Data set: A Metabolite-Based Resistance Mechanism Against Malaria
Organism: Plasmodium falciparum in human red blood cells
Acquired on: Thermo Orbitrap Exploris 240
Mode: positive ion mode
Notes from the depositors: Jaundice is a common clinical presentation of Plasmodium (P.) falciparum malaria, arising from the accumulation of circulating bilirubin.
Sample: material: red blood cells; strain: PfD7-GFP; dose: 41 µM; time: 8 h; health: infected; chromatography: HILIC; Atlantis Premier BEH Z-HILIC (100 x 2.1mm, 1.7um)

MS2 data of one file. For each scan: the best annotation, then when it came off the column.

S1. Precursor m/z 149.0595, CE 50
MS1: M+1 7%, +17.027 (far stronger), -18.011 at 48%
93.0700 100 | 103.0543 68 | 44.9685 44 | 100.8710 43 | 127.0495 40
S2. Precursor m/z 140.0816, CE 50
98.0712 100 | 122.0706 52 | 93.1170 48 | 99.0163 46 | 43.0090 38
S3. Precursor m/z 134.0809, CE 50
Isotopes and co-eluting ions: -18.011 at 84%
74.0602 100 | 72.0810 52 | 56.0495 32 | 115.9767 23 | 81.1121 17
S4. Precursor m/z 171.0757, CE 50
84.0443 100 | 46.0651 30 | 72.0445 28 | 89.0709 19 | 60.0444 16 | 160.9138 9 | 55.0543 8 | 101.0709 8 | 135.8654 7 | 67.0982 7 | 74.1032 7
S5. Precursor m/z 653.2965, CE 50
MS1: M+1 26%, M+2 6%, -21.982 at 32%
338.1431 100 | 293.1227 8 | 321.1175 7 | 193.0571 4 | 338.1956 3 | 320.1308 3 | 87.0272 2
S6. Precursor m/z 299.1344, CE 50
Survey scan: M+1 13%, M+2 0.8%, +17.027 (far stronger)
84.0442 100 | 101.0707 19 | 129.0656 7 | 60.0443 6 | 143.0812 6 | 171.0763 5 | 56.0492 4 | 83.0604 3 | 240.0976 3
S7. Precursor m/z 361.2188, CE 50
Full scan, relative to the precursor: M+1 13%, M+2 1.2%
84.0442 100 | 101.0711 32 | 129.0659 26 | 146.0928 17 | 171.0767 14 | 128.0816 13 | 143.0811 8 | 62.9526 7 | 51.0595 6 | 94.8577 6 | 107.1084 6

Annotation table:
S1 (149.0595): Composition C9H9O2+; not identified further. Estimated probability 0.99. Observed at 4.8 min.
Structure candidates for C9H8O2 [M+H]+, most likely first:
  7-methyl-1-benzofuran-3-ol, Cc1cccc2c(O)coc12: 0.16
  1,4a,5,5a-tetrahydrocyclopropa[f][2]benzofuran-3-one, O=C1OCC2=CC3CC3C=C12: 0.04
  none of these: 0.80
Fragment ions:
  93.0700: C7H9+ (C2O2 lost)
  103.0543: C8H7+ (CH2O2 lost)
S2 (140.0816): Likely formula C6H9N3O ([M+H]+, ion C6H10N3O+). Estimated probability 0.95. Observed at 5.5 min.
Structure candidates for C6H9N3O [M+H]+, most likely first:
  4-Amino-5-hydroxymethyl-2-methylpyrimidine, Cc1ncc(CO)c(=N)[nH]1: 0.35
  none of these: 0.65
Fragment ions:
  98.0712: C4H8N3+ (C2H2O lost)
  122.0706: C6H8N3+ (H2O lost)
S3 (134.0809): Likely formula C5H11NO3 ([M+H]+, ion C5H12NO3+). Estimated probability 0.96. Observed at 4.5 min.
Fragment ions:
  56.0495: C3H6N+ (C2H6O3 lost)
  72.0810: C4H10N+ (CH2O3 lost)
  74.0602: C3H8NO+ (C2H4O2 lost)
S4 (171.0757): Composition C7H11N2O3+; not identified further. Observed at 6.1 min.
Structure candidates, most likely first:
  CC(=O)NC(=O)C1CCC(=O)N1 as [M+H]+ (in silico): 0.10
  Aceglutamide, CC(=O)NC(CCC(N)=O)C(=O)O as [M+H-H2O]+: 0.05
  none of these: 0.85
Fragment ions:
  46.0651: C2H8N+ (C5H3NO3 lost)
  55.0543: C4H7+ (C3H4N2O3 lost)
  60.0444: C2H6NO+ (C5H5NO2 lost)
  72.0445: C3H6NO+ (C4H5NO2 lost)
  84.0443: C4H6NO+ (C3H5NO2 lost)
  89.0709: C3H9N2O+ (C4H2O2 lost)
  101.0709: C4H9N2O+ (C3H2O2 lost)
S5 (653.2965): Likely formula C12H21N5O5 ([2M+Na]+, ion C24H42N10NaO10+). This ion alone may not settle the call. Estimated probability 0.91. Observed at 6.1 min.
Fragment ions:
  338.1431: C12H21N5NaO5+
S6 (299.1344): Likely formula C12H18N4O5 ([M+H]+, ion C12H19N4O5+). Estimated probability 0.74. Observed at 6.0 min.
Structure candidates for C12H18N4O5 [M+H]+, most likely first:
  CC(=O)NC(CCC(N)=O)C(=O)NC1CCC(=O)NC1=O (in silico): 0.16
  CC(=O)NC(CCC(N)=O)C(=O)NC(=O)C1CCC(=O)N1 (in silico): 0.03
  none of these: 0.81
Fragment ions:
  60.0443: C2H6NO+
  84.0442: C4H6NO+
  101.0707: C4H9N2O+ (C8H10N2O4 lost)
  129.0656: C5H9N2O2+ (C7H10N2O3 lost)
  143.0812: C6H11N2O2+ (C6H8N2O3 lost)
  171.0763: C7H11N2O3+ (C5H8N2O2 lost)
S7 (361.2188): Formula only (level 4): C14H28N6O5, [M+H]+. Observed at 6.1 min.
Fragment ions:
  84.0442: C4H6NO+
  101.0711: C4H9N2O+
  128.0816: C5H10N3O+
  129.0659: C5H9N2O2+
  143.0811: C6H11N2O2+
  146.0928: C5H12N3O2+
  171.0767: C7H11N2O3+ (C7H18N4O2 lost)
